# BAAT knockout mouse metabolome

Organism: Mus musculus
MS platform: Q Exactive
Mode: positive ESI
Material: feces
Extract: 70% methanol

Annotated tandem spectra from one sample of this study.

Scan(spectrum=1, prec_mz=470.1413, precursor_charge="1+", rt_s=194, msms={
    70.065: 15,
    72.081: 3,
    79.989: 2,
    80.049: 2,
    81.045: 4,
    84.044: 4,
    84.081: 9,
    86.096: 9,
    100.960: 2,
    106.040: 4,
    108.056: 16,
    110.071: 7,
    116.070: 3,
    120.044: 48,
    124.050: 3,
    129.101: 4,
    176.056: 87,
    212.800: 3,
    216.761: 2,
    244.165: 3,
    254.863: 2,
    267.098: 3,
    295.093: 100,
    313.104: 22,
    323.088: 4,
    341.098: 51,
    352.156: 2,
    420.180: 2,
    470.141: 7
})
Likely formula C20H19N7O7 ([M+H]+, ion C20H20N7O7+). Estimated probability 0.95.
Annotated peaks: m/z 70.065 C4H8N+ | m/z 84.044 C4H6NO+ | m/z 84.081 C5H10N+ | m/z 86.096 C5H12N+ | m/z 106.040 C5H4N3+ | m/z 108.056 C5H6N3+ | m/z 110.071 C5H8N3+ | m/z 120.044 C7H6NO+ | m/z 176.056 C7H6N5O+ | m/z 313.104 C14H13N6O3+ | m/z 323.088 C15H11N6O3+ | m/z 341.098 C15H13N6O4+ | m/z 470.141 C20H20N7O7+ (precursor)
Candidates for C20H19N7O7 [M+H]+, with the chance of each: N=c1nc(O)c2nc(CN(C=O)c3ccc(C(=O)NC(CCC(=O)O)C(=O)O)cc3)cnc2[nH]1: 0.45 | not listed: 0.55

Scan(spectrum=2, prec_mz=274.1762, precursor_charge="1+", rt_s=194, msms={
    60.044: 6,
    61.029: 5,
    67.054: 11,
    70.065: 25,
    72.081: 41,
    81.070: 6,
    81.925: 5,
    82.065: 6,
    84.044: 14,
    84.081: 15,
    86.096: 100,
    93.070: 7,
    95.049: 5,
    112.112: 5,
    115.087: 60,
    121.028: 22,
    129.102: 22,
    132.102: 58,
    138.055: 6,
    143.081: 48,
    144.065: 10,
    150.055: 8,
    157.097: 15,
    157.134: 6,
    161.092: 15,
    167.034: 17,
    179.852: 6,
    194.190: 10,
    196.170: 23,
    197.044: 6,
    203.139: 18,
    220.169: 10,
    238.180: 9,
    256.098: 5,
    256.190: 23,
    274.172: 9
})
Likely formula C12H23N3O4 ([M+H]+, ion C12H24N3O4+). Estimated probability 0.96.
Annotated peaks: m/z 60.044 C2H6NO+ | m/z 61.029 C2H5O2+ | m/z 67.054 C5H7+ | m/z 70.065 C4H8N+ | m/z 72.081 C4H10N+ | m/z 81.070 C6H9+ | m/z 82.065 C5H8N+ | m/z 84.044 C4H6NO+ | m/z 84.081 C5H10N+ | m/z 86.096 C5H12N+ | m/z 93.070 C7H9+ | m/z 95.049 C6H7O+ | m/z 112.112 C7H14N+ | m/z 115.087 C5H11N2O+ | m/z 121.028 C7H5O2+ | m/z 129.102 C6H13N2O+ | m/z 132.102 C6H14NO2+ | m/z 138.055 C7H8NO2+ | m/z 143.081 C6H11N2O2+ | m/z 144.065 C6H10NO3+ | m/z 150.055 C8H8NO2+ | m/z 157.097 C7H13N2O2+ | m/z 157.134 C8H17N2O+ | m/z 161.092 C6H13N2O3+ | m/z 203.139 C9H19N2O3+
Candidates for C12H23N3O4 [M+H]+, with the chance of each: Ala-Ala-Leu, CC(C)CC(NC(=O)C(C)NC(=O)C(C)N)C(=O)O: 0.12 | Ala-Ala-Ile, CCC(C)C(NC(=O)C(C)NC(=O)C(C)N)C(=O)O: 0.09 | not listed: 0.79

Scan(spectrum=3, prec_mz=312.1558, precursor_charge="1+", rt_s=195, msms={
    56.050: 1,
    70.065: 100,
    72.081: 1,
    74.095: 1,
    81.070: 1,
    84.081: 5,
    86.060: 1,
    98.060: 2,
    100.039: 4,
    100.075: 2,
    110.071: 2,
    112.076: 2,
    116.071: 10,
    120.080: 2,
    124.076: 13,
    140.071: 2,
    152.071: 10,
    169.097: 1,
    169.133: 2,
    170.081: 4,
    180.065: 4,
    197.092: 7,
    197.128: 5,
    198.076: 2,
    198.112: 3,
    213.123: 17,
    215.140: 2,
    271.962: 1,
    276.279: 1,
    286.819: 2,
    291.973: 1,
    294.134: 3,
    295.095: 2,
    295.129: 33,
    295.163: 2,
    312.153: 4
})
Likely formula C14H21N3O5 ([M+H]+, ion C14H22N3O5+). Estimated probability 0.95.
Annotated peaks: m/z 70.065 C4H8N+ | m/z 84.081 C5H10N+ | m/z 100.039 C4H6NO2+ | m/z 116.071 C5H10NO2+ | m/z 124.076 C7H10NO+ | m/z 152.071 C8H10NO2+ | m/z 197.092 C9H13N2O3+ | m/z 197.128 C10H17N2O2+ | m/z 213.123 C10H17N2O3+ | m/z 295.129 C14H19N2O5+ | m/z 312.153 C14H22N3O5+ (precursor)
Candidates for C14H21N3O5 [M+H]+, with the chance of each: NC(=O)CCC(=O)N1CCCC1C(=O)N1CCCC1C(=O)O (in silico): 0.21 | not listed: 0.79
